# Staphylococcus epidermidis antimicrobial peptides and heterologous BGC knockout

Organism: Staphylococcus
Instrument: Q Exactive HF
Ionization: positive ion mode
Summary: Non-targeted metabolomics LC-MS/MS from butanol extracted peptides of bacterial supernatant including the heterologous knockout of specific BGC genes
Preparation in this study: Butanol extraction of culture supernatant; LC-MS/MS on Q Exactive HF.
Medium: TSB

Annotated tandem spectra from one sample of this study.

{"spectrum": 1, "precMz": 473.2753, "z": "1+", "rtS": 131, "ions": [[70.0658, 100, "C4H8N+"], [229.1547, 52, "C11H21N2O3+"], [217.1338, 18, "C13H17N2O+"], [217.0056, 6], [120.0807, 6, "C8H10N+"], [245.1282, 5, "C14H17N2O2+"], [183.1497, 5, "C10H19N2O+"], [263.1490, 4], [86.0969, 3]]}
Annotation: Likely formula C25H36N4O5 ([M+H]+, ion C25H37N4O5+). Class: Polypeptides.
Structure candidates for C25H36N4O5 [M+H]+, most likely first: CCC(C)C(NC(=O)C1CCCN1C(=O)C(Cc1ccccc1)NC(=O)C1CCCN1)C(=O)O (in silico): 0.16; CC(C)CC(NC(=O)C1CCCN1C(=O)C(Cc1ccccc1)NC(=O)C1CCCN1)C(=O)O (in silico): 0.05; not listed: 0.79

{"spectrum": 2, "precMz": 439.2912, "z": "1+", "rtS": 131, "ions": [[140.1434, 100, "C9H18N+"], [70.0658, 91, "C4H8N+"], [215.1391, 80, "C10H19N2O3+"], [197.1649, 49, "C11H21N2O+"], [225.1595, 37, "C12H21N2O2+"], [84.0813, 27, "C5H10N+"], [181.1333, 26, "C10H17N2O+"], [326.2067, 22], [169.1334, 7, "C9H17N2O+"], [209.1280, 7, "C11H17N2O2+"], [86.0970, 7, "C5H12N+"], [303.3284, 7], [72.0814, 4, "C4H10N+"], [141.1028, 4, "C7H13N2O+"], [169.1700, 4, "C10H21N2+"], [326.1667, 4], [98.0970, 3], [155.0814, 3]]}
Annotation: Likely formula C22H38N4O5 ([M+H]+, ion C22H39N4O5+). Class: Carboxylic acids and derivatives.

{"spectrum": 3, "precMz": 760.4716, "z": "1+", "rtS": 131, "ions": [[110.0717, 100, "C5H8N3+"], [70.0658, 76, "C4H8N+"], [300.1918, 70, "C14H26N3O4+"], [183.1494, 60, "C10H19N2O+"], [211.1440, 54, "C11H19N2O2+"], [223.1552, 53], [251.1502, 44], [178.1343, 27, "C10H16N3+"], [86.0969, 21, "C5H12N+"], [203.1389, 13, "C9H19N2O3+"], [138.0662, 12, "C6H8N3O+"], [510.3326, 11], [303.3194, 9], [461.2893, 8, "C23H37N6O4+"], [322.1877, 8], [206.1300, 7, "C11H16N3O+"], [300.1559, 6, "C13H22N3O5+"], [303.3528, 5]]}
Annotation: Likely formula C37H61N9O8 ([M+H]+, ion C37H62N9O8+). Class: Polypeptides.

{"spectrum": 4, "precMz": 636.3389, "z": "1+", "rtS": 132, "ions": [[70.0658, 100, "C4H8N+"], [233.1283, 68, "C13H17N2O2+"], [261.1233, 38, "C14H17N2O3+"], [120.0809, 27, "C8H10N+"], [116.0710, 22, "C5H10NO2+"], [136.0758, 17, "C8H10NO+"], [86.0970, 12, "C5H12N+"], [233.1648, 10, "C14H21N2O+"], [279.1330, 8], [261.1590, 7], [376.1850, 7], [303.3378, 4]]}
Annotation: Likely formula C34H45N5O7 ([M+H]+, ion C34H46N5O7+).
Structure candidates for C34H45N5O7 [M+H]+, most likely first: CCC(C)C(NC(=O)C(N)Cc1ccccc1)C(=O)N1CCCC1C(=O)NC(Cc1ccc(O)cc1)C(=O)N1CCCC1C(=O)O (in silico): 0.07; CC(C)CC(NC(=O)C(N)Cc1ccccc1)C(=O)N1CCCC1C(=O)NC(Cc1ccc(O)cc1)C(=O)N1CCCC1C(=O)O (in silico): 0.03; not listed: 0.90

{"spectrum": 5, "precMz": 453.3069, "z": "1+", "rtS": 132, "ions": [[70.0658, 100, "C4H8N+"], [215.1390, 97, "C10H19N2O3+"], [211.1805, 85, "C12H23N2O+"], [154.1590, 81, "C10H20N+"], [195.1492, 62, "C11H19N2O+"], [340.2230, 51, "C17H30N3O4+"], [239.1754, 48, "C13H23N2O2+"], [98.0968, 34, "C6H12N+"], [223.1442, 17, "C12H19N2O2+"], [155.1180, 9, "C8H15N2O+"], [86.0970, 8, "C5H12N+"], [169.1335, 5, "C9H17N2O+"], [453.3092, 5, "precursor"], [71.0862, 5, "C5H11+"], [100.1124, 4], [241.1533, 4], [183.1854, 3]]}
Annotation: Likely formula C23H40N4O5 ([M+H]+, ion C23H41N4O5+).

{"spectrum": 6, "precMz": 552.3754, "z": "1+", "rtS": 132, "ions": [[70.0658, 100, "C4H8N+"], [229.1546, 63, "C11H21N2O3+"], [211.1439, 31, "C11H19N2O2+"], [86.0970, 29, "C5H12N+"], [183.1488, 28, "C10H19N2O+"], [439.1956, 8], [303.3405, 5], [326.1023, 4], [324.2271, 4]]}
Annotation: Likely formula C28H49N5O6 ([M+H]+, ion C28H50N5O6+). Class: Carboxylic acids and derivatives.
Structure candidates for C28H49N5O6 [M+H]+, most likely first: CC(C)CC(N)C(=O)N1CCCC1C(=O)NC(CC(C)C)C(=O)N1CCCC1C(=O)NC(CC(C)C)C(=O)O: 0.22; CCC(C)C(N)C(=O)N1CCCC1C(=O)NC(C(=O)N1CCCC1C(=O)NC(C(=O)O)C(C)CC)C(C)CC (in silico): 0.14; not listed: 0.64

{"spectrum": 7, "precMz": 475.2902, "z": "1+", "rtS": 136, "ions": [[70.0658, 100, "C4H8N+"], [86.0970, 40, "C5H12N+"], [183.1493, 33, "C10H19N2O+"], [120.0810, 26, "C8H10N+"], [376.2210, 25], [475.2889, 25, "precursor"], [245.1287, 20, "C14H17N2O2+"], [217.1336, 20, "C13H17N2O+"], [211.1443, 17, "C11H19N2O2+"], [216.9639, 11], [279.1695, 9], [328.2234, 9, "C16H30N3O4+"], [231.1703, 6, "C11H23N2O3+"], [72.0816, 4, "C4H10N+"], [303.3339, 4], [294.1436, 3], [229.1547, 3]]}
Annotation: Likely formula C25H38N4O5 ([M+H]+, ion C25H39N4O5+). Class: Polypeptides.
Structure candidates for C25H38N4O5 [M+H]+, most likely first: CCC(C)C(NC(=O)C1CCCN1C(=O)C(N)Cc1ccccc1)C(=O)NC(C(=O)O)C(C)C: 0.08; CC(C)CC(NC(=O)C1CCCN1C(=O)C(N)Cc1ccccc1)C(=O)NC(C(=O)O)C(C)C (in silico): 0.07; not listed: 0.85

{"spectrum": 8, "precMz": 453.3069, "z": "1+", "rtS": 138, "ions": [[154.1590, 100, "C10H20N+"], [215.1392, 83, "C10H19N2O3+"], [70.0658, 82, "C4H8N+"], [211.1807, 64, "C12H23N2O+"], [239.1754, 43, "C13H23N2O2+"], [195.1492, 32, "C11H19N2O+"], [340.2238, 32, "C17H30N3O4+"], [98.0968, 30, "C6H12N+"], [217.2277, 14, "C12H29N2O+"], [86.0968, 8, "C5H12N+"], [223.1442, 8, "C12H19N2O2+"], [155.1182, 6, "C8H15N2O+"], [112.1127, 4, "C7H14N+"], [453.3115, 4, "precursor"]]}
Annotation: Likely formula C23H40N4O5 ([M+H]+, ion C23H41N4O5+).

{"spectrum": 9, "precMz": 552.3754, "z": "1+", "rtS": 138, "ions": [[70.0657, 100, "C4H8N+"], [229.1546, 62, "C11H21N2O3+"], [211.1442, 33, "C11H19N2O2+"], [86.0970, 33, "C5H12N+"], [183.1493, 29, "C10H19N2O+"], [439.1954, 21], [342.1432, 8], [324.2267, 5], [296.1363, 4, "C12H18N5O4+"]]}
Annotation: Likely formula C28H49N5O6 ([M+H]+, ion C28H50N5O6+). Class: Carboxylic acids and derivatives.
Structure candidates for C28H49N5O6 [M+H]+, most likely first: CC(C)CC(N)C(=O)N1CCCC1C(=O)NC(CC(C)C)C(=O)N1CCCC1C(=O)NC(CC(C)C)C(=O)O: 0.22; CCC(C)C(N)C(=O)N1CCCC1C(=O)NC(C(=O)N1CCCC1C(=O)NC(C(=O)O)C(C)CC)C(C)CC (in silico): 0.14; not listed: 0.64

{"spectrum": 10, "precMz": 489.3073, "z": "1+", "rtS": 139, "ions": [[70.0658, 100, "C4H8N+"], [86.0969, 38, "C5H12N+"], [183.1498, 27, "C10H19N2O+"], [120.0811, 21, "C8H10N+"], [229.1550, 20, "C11H21N2O3+"], [166.0609, 16, "C7H8N3O2+"], [219.1049, 14, "C16H13N+•"], [211.1438, 12, "C11H19N2O2+"], [217.1347, 10, "C13H17N2O+"], [110.0717, 8, "C5H8N3+"], [245.1289, 7, "C14H17N2O2+"], [303.3315, 5], [219.1283, 4], [342.2358, 4], [405.7401, 4], [261.1347, 4], [332.3051, 3], [62.0873, 3]]}
Annotation: Likely formula C26H40N4O5 ([M+H]+, ion C26H41N4O5+).
Structure candidates for C26H40N4O5 [M+H]+, most likely first: CCC(C)C(NC(=O)C(NC(=O)C1CCCN1C(=O)C(N)Cc1ccccc1)C(C)CC)C(=O)O (in silico): 0.08; CCC(C)C(NC(=O)C1CCCN1C(=O)C(N)Cc1ccccc1)C(=O)NC(CC(C)C)C(=O)O (in silico): 0.04; CCC(C)C(NC(=O)C(CC(C)C)NC(=O)C1CCCN1C(=O)C(N)Cc1ccccc1)C(=O)O (in silico): 0.03; not listed: 0.85

{"spectrum": 11, "precMz": 747.3714, "z": "1+", "rtS": 141, "ions": [[70.0658, 100, "C4H8N+"], [233.1282, 52, "C13H17N2O2+"], [86.0969, 36, "C5H12N+"], [261.1238, 16, "C14H17N2O3+"], [116.0710, 11, "C5H10NO2+"], [303.3251, 11], [613.3127, 6, "C33H45N2O9+"], [136.0763, 5, "C8H10NO+"], [376.1922, 5, "C24H26NO3+"], [597.9096, 4], [629.5443, 4], [328.0284, 4], [91.9485, 4], [63.9379, 4], [508.2683, 4]]}
Annotation: Likely formula C39H50N6O9 ([M+H]+, ion C39H51N6O9+). Class: Polypeptides.
Structure candidates for C39H50N6O9 [M+H]+, most likely first: CC(C)CC(NC(=O)C(Cc1ccccc1)NC(=O)C1CCC(=O)N1)C(=O)N1CCCC1C(=O)NC(Cc1ccc(O)cc1)C(=O)N1CCCC1C(=O)O (in silico): 0.10; not listed: 0.90

{"spectrum": 12, "precMz": 475.2912, "z": "1+", "rtS": 142, "ions": [[70.0658, 100, "C4H8N+"], [475.2903, 40, "precursor"], [86.0969, 35, "C5H12N+"], [376.2211, 34], [183.1490, 33, "C10H19N2O+"], [211.1443, 18, "C11H19N2O2+"], [217.1340, 17, "C13H17N2O+"], [120.0812, 15, "C8H10N+"], [279.1685, 14], [245.1279, 14], [72.0812, 8, "C4H10N+"], [229.1557, 6, "C11H21N2O3+"], [294.1435, 5], [303.3472, 5], [197.1293, 5, "C10H17N2O2+"], [121.0762, 4], [302.1946, 4], [265.1559, 4]]}
Annotation: Likely formula C25H38N4O5 ([M+H]+, ion C25H39N4O5+).
Structure candidates for C25H38N4O5 [M+H]+, most likely first: CCC(C)C(NC(=O)C1CCCN1C(=O)C(N)Cc1ccccc1)C(=O)NC(C(=O)O)C(C)C: 0.08; CC(C)CC(NC(=O)C1CCCN1C(=O)C(N)Cc1ccccc1)C(=O)NC(C(=O)O)C(C)C (in silico): 0.07; not listed: 0.85

{"spectrum": 13, "precMz": 303.1702, "z": "1+", "rtS": 143, "ions": [[303.1704, 100, "precursor"], [267.1492, 73, "C17H19N2O+"], [285.1600, 60, "C17H21N2O2+"], [225.1388, 55, "C15H17N2+"], [176.0943, 19, "C10H12N2O+•"], [239.1541, 19, "C16H19N2+"], [213.1383, 15, "C14H17N2+"], [122.0841, 15, "C7H10N2+•"], [148.0991, 12, "C9H12N2+•"], [216.9851, 10], [147.0913, 9, "C9H11N2+"], [255.1494, 7, "C16H19N2O+"], [241.1326, 7], [134.0835, 5], [91.0548, 5, "C7H7+"], [237.1392, 5, "C16H17N2+"], [249.1388, 4, "C17H17N2+"], [61.0290, 4, "C2H5O2+"]]}
Annotation: Likely formula C17H22N2O3 ([M+H]+, ion C17H23N2O3+).

{"spectrum": 14, "precMz": 552.3756, "z": "1+", "rtS": 143, "ions": [[70.0658, 100, "C4H8N+"], [229.1546, 69, "C11H21N2O3+"], [211.1441, 35, "C11H19N2O2+"], [86.0970, 33, "C5H12N+"], [183.1492, 33, "C10H19N2O+"], [324.2279, 5], [98.0606, 4]]}
Annotation: Likely formula C28H49N5O6 ([M+H]+, ion C28H50N5O6+). Class: Carboxylic acids and derivatives.
Structure candidates for C28H49N5O6 [M+H]+, most likely first: CC(C)CC(N)C(=O)N1CCCC1C(=O)NC(CC(C)C)C(=O)N1CCCC1C(=O)NC(CC(C)C)C(=O)O: 0.22; CCC(C)C(N)C(=O)N1CCCC1C(=O)NC(C(=O)N1CCCC1C(=O)NC(C(=O)O)C(C)CC)C(C)CC (in silico): 0.14; not listed: 0.64

{"spectrum": 15, "precMz": 453.3072, "z": "1+", "rtS": 144, "ions": [[154.1591, 100, "C10H20N+"], [70.0658, 96, "C4H8N+"], [215.1392, 78, "C10H19N2O3+"], [211.1808, 69, "C12H23N2O+"], [239.1753, 40, "C13H23N2O2+"], [98.0970, 32, "C6H12N+"], [195.1497, 27, "C11H19N2O+"], [340.2231, 27, "C17H30N3O4+"], [219.1066, 21], [244.8855, 15], [86.0971, 14, "C5H12N+"], [223.1441, 12, "C12H19N2O2+"], [229.1543, 8, "C11H21N2O3+"], [140.1437, 7, "C9H18N+"], [303.3435, 7], [405.9536, 5], [244.8111, 5]]}
Annotation: Likely formula C23H40N4O5 ([M+H]+, ion C23H41N4O5+).

{"spectrum": 16, "precMz": 540.3755, "z": "1+", "rtS": 145, "ions": [[215.1390, 100, "C10H19N2O3+"], [70.0658, 96, "C4H8N+"], [86.0970, 51, "C5H12N+"], [185.1650, 37, "C10H21N2O+"], [213.1595, 30, "C11H21N2O2+"], [72.0813, 16, "C4H10N+"], [229.1550, 9, "C11H21N2O3+"], [183.1493, 6, "C10H19N2O+"], [328.2223, 5], [171.1488, 4, "C9H19N2O+"], [169.1334, 4], [215.1149, 4], [211.1445, 3], [303.3107, 3]]}
Annotation: Likely formula C27H49N5O6 ([M+H]+, ion C27H50N5O6+).

{"spectrum": 17, "precMz": 489.3069, "z": "1+", "rtS": 146, "ions": [[70.0657, 100, "C4H8N+"], [86.0970, 45, "C5H12N+"], [183.1493, 43, "C10H19N2O+"], [211.1439, 25, "C11H19N2O2+"], [120.0808, 20, "C8H10N+"], [217.1338, 18, "C13H17N2O+"], [245.1285, 13, "C14H17N2O2+"], [219.1036, 12], [229.1544, 7, "C11H21N2O3+"], [489.3125, 6, "precursor"], [342.2388, 6, "C17H32N3O4+"], [376.2242, 4], [316.3695, 3], [166.0620, 3], [345.4071, 3]]}
Annotation: Likely formula C26H40N4O5 ([M+H]+, ion C26H41N4O5+). Class: Polypeptides.
Structure candidates for C26H40N4O5 [M+H]+, most likely first: CCC(C)C(NC(=O)C(NC(=O)C1CCCN1C(=O)C(N)Cc1ccccc1)C(C)CC)C(=O)O (in silico): 0.08; CCC(C)C(NC(=O)C1CCCN1C(=O)C(N)Cc1ccccc1)C(=O)NC(CC(C)C)C(=O)O (in silico): 0.04; CCC(C)C(NC(=O)C(CC(C)C)NC(=O)C1CCCN1C(=O)C(N)Cc1ccccc1)C(=O)O (in silico): 0.03; not listed: 0.85

{"spectrum": 18, "precMz": 747.3712, "z": "1+", "rtS": 146, "ions": [[70.0658, 100, "C4H8N+"], [233.1284, 53, "C13H17N2O2+"], [86.0970, 30, "C5H12N+"], [261.1223, 15], [217.2215, 14], [136.0759, 10, "C8H10NO+"], [116.0705, 10, "C5H10NO2+"], [376.1867, 6], [303.3230, 5, "C15H39N6+"], [217.2472, 5], [233.1023, 3]]}
Annotation: Composition C39H51N6O9+; not identified further.

{"spectrum": 19, "precMz": 627.3499, "z": "1+", "rtS": 149, "ions": [[70.0658, 100, "C4H8N+"], [229.1548, 46, "C11H21N2O3+"], [155.0815, 44, "C7H11N2O2+"], [183.1493, 35, "C10H19N2O+"], [127.0868, 28, "C6H11N2O+"], [211.1442, 28, "C11H19N2O2+"], [383.2290, 26, "C18H31N4O5+"], [217.1335, 17, "C13H17N2O+"], [286.1773, 13, "C13H24N3O4+"], [116.0710, 12, "C5H10NO2+"], [120.0810, 11, "C8H10N+"], [245.1289, 9, "C14H17N2O2+"], [284.1391, 8], [484.2919, 6, "C26H38N5O4+"], [86.0969, 6, "C5H12N+"], [303.3268, 5], [399.2030, 5, "C21H27N4O4+"], [326.2062, 5]]}
Annotation: Likely formula C32H46N6O7 ([M+H]+, ion C32H47N6O7+). Class: Polypeptides.
Structure candidates for C32H46N6O7 [M+H]+, most likely first: CC(C)CC(NC(=O)C1CCCN1C(=O)CNC(=O)C1CCCN1C(=O)C(N)Cc1ccccc1)C(=O)N1CCCC1C(=O)O (in silico): 0.07; CCC(C)C(NC(=O)C1CCCN1C(=O)CNC(=O)C1CCCN1C(=O)C(N)Cc1ccccc1)C(=O)N1CCCC1C(=O)O (in silico): 0.03; not listed: 0.90

{"spectrum": 20, "precMz": 661.3347, "z": "1+", "rtS": 151, "ions": [[70.0658, 100, "C4H8N+"], [155.0816, 59, "C7H11N2O2+"], [217.1335, 45, "C13H17N2O+"], [245.1286, 23, "C14H17N2O2+"], [254.1497, 20, "C12H20N3O3+"], [136.0760, 17, "C8H10NO+"], [72.0815, 13, "C4H10N+"], [127.0869, 13, "C6H11N2O+"], [120.0811, 12, "C8H10N+"], [226.1553, 11, "C11H20N3O2+"], [183.1491, 11, "C10H19N2O+"], [399.2036, 9, "C21H27N4O4+"], [263.1406, 8, "C14H19N2O3+"], [110.0718, 7, "C5H8N3+"], [417.2163, 7], [389.2192, 6, "C20H29N4O4+"], [303.3134, 6], [235.1435, 6]]}
Annotation: Likely formula C35H44N6O7 ([M+H]+, ion C35H45N6O7+). Class: Carboxylic acids and derivatives.
Structure candidates for C35H44N6O7 [M+H]+, most likely first: CC(C)C1NC(=O)CNC(=O)C2CCCN2C(=O)C(Cc2ccccc2)NC(=O)C2CCCN2C(=O)C(Cc2ccc(O)cc2)NC1=O (in silico): 0.13; not listed: 0.87

{"spectrum": 21, "precMz": 747.3711, "z": "1+", "rtS": 152, "ions": [[70.0658, 100, "C4H8N+"], [233.1285, 52, "C13H17N2O2+"], [86.0970, 28, "C5H12N+"], [261.1234, 15, "C14H17N2O3+"], [116.0708, 11, "C5H10NO2+"], [136.0758, 6, "C8H10NO+"], [279.1335, 5], [376.1844, 3], [233.1020, 3]]}
Annotation: Composition C39H51N6O9+; not identified further.

{"spectrum": 22, "precMz": 489.3069, "z": "1+", "rtS": 152, "ions": [[70.0658, 100, "C4H8N+"], [86.0970, 39, "C5H12N+"], [183.1493, 37, "C10H19N2O+"], [120.0811, 31, "C8H10N+"], [217.1337, 22, "C13H17N2O+"], [211.1441, 20, "C11H19N2O2+"], [245.1283, 17, "C14H17N2O2+"], [342.2407, 8], [217.2135, 8], [245.1862, 5, "C12H25N2O3+"], [229.1551, 4], [489.3040, 3, "precursor"], [358.2130, 3]]}
Annotation: Likely formula C26H40N4O5 ([M+H]+, ion C26H41N4O5+). Class: Polypeptides.
Structure candidates for C26H40N4O5 [M+H]+, most likely first: CCC(C)C(NC(=O)C(NC(=O)C1CCCN1C(=O)C(N)Cc1ccccc1)C(C)CC)C(=O)O (in silico): 0.08; CCC(C)C(NC(=O)C1CCCN1C(=O)C(N)Cc1ccccc1)C(=O)NC(CC(C)C)C(=O)O (in silico): 0.04; CCC(C)C(NC(=O)C(CC(C)C)NC(=O)C1CCCN1C(=O)C(N)Cc1ccccc1)C(=O)O (in silico): 0.03; not listed: 0.85

{"spectrum": 23, "precMz": 552.3757, "z": "1+", "rtS": 152, "ions": [[70.0658, 100, "C4H8N+"], [229.1548, 70, "C11H21N2O3+"], [211.1442, 37, "C11H19N2O2+"], [86.0970, 34, "C5H12N+"], [183.1494, 30, "C10H19N2O+"], [324.2286, 6, "C17H30N3O3+"], [98.0604, 4], [216.8855, 3]]}
Annotation: Likely formula C28H49N5O6 ([M+H]+, ion C28H50N5O6+). Class: Carboxylic acids and derivatives.
Structure candidates for C28H49N5O6 [M+H]+, most likely first: CC(C)CC(N)C(=O)N1CCCC1C(=O)NC(CC(C)C)C(=O)N1CCCC1C(=O)NC(CC(C)C)C(=O)O: 0.22; CCC(C)C(N)C(=O)N1CCCC1C(=O)NC(C(=O)N1CCCC1C(=O)NC(C(=O)O)C(C)CC)C(C)CC (in silico): 0.14; not listed: 0.64

{"spectrum": 24, "precMz": 681.3962, "z": "1+", "rtS": 153, "ions": [[124.1122, 100, "C8H14N+"], [271.1804, 52, "C17H23N2O+"], [174.1279, 39, "C12H16N+"], [70.0658, 27, "C4H8N+"], [229.1546, 24, "C11H21N2O3+"], [681.3967, 13, "precursor"], [299.1754, 12, "C18H23N2O2+"], [383.2281, 11], [219.0821, 8], [155.0814, 8, "C7H11N2O2+"], [219.1077, 6], [286.1766, 5, "C13H24N3O4+"], [584.3429, 5], [127.0870, 4, "C6H11N2O+"], [437.1458, 3]]}
Annotation: Likely formula C36H52N6O7 ([M+H]+, ion C36H53N6O7+).

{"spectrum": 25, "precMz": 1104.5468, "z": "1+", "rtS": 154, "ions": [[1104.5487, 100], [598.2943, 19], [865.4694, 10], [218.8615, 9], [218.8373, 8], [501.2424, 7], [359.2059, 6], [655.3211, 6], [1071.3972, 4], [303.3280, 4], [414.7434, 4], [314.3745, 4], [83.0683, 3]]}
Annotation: Unknown.

{"spectrum": 26, "precMz": 661.3356, "z": "1+", "rtS": 157, "ions": [[70.0658, 100, "C4H8N+"], [155.0816, 48, "C7H11N2O2+"], [217.1337, 45, "C13H17N2O+"], [245.1287, 22, "C14H17N2O2+"], [136.0758, 21, "C8H10NO+"], [254.1502, 20, "C12H20N3O3+"], [120.0813, 14, "C8H10N+"], [72.0814, 13, "C4H10N+"], [110.0721, 10, "C5H8N3+"], [229.1547, 8, "C11H21N2O3+"], [226.1542, 8], [303.3210, 8], [127.0866, 7, "C6H11N2O+"], [338.1815, 6], [389.2167, 5], [302.1504, 5, "C16H20N3O3+"], [235.1440, 5, "C13H19N2O2+"], [188.1067, 5, "C12H14NO+"]]}
Annotation: Likely formula C35H44N6O7 ([M+H]+, ion C35H45N6O7+). Class: Carboxylic acids and derivatives.
Structure candidates for C35H44N6O7 [M+H]+, most likely first: CC(C)C1NC(=O)CNC(=O)C2CCCN2C(=O)C(Cc2ccccc2)NC(=O)C2CCCN2C(=O)C(Cc2ccc(O)cc2)NC1=O (in silico): 0.13; not listed: 0.87

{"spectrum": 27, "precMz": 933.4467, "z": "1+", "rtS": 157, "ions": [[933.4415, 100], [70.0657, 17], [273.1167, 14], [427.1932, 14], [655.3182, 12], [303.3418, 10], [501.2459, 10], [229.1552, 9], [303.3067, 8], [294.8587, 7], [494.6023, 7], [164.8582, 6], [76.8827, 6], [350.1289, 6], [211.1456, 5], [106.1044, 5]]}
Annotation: No annotation.

{"spectrum": 28, "precMz": 473.2753, "z": "1+", "rtS": 157, "ions": [[70.0658, 100, "C4H8N+"], [120.0811, 25, "C8H10N+"], [217.1340, 23, "C13H17N2O+"], [72.0814, 23, "C4H10N+"], [136.0755, 17, "C8H10NO+"], [263.1497, 16], [86.0970, 14, "C5H12N+"], [245.1292, 13, "C14H17N2O2+"], [473.2730, 13, "precursor"], [279.1701, 11], [235.1550, 10], [376.2229, 9], [122.0716, 9, "C6H8N3+"], [174.1273, 9, "C12H16N+"], [158.1002, 8], [360.1950, 7], [150.0665, 7, "C7H8N3O+"], [229.1560, 7, "C11H21N2O3+"]]}
Annotation: Likely formula C25H36N4O5 ([M+H]+, ion C25H37N4O5+). Class: Polypeptides.
Structure candidates for C25H36N4O5 [M+H]+, most likely first: CC(C)CC(NC(=O)C(Cc1ccccc1)NC(=O)C1CCCN1C(=O)C1CCCN1)C(=O)O (in silico): 0.16; CCC(C)C(NC(=O)C(Cc1ccccc1)NC(=O)C1CCCN1C(=O)C1CCCN1)C(=O)O (in silico): 0.07; not listed: 0.77

{"spectrum": 29, "precMz": 383.2286, "z": "1+", "rtS": 157, "ions": [[70.0658, 100, "C4H8N+"], [229.1547, 55, "C11H21N2O3+"], [155.0815, 33, "C7H11N2O2+"], [127.0868, 29, "C6H11N2O+"], [286.1762, 16, "C13H24N3O4+"], [383.2315, 5, "precursor"], [219.0878, 4], [183.1492, 4], [86.0970, 3]]}
Annotation: Likely formula C18H30N4O5 ([M+H]+, ion C18H31N4O5+). Class: Polypeptides.
Structure candidates for C18H30N4O5 [M+H]+, most likely first: CC(C)CC(NC(=O)C1CCCN1C(=O)C1CCCN1C(=O)CN)C(=O)O (in silico): 0.10; CCC(C)C(NC(=O)C1CCCN1C(=O)C1CCCN1C(=O)CN)C(=O)O (in silico): 0.06; not listed: 0.84
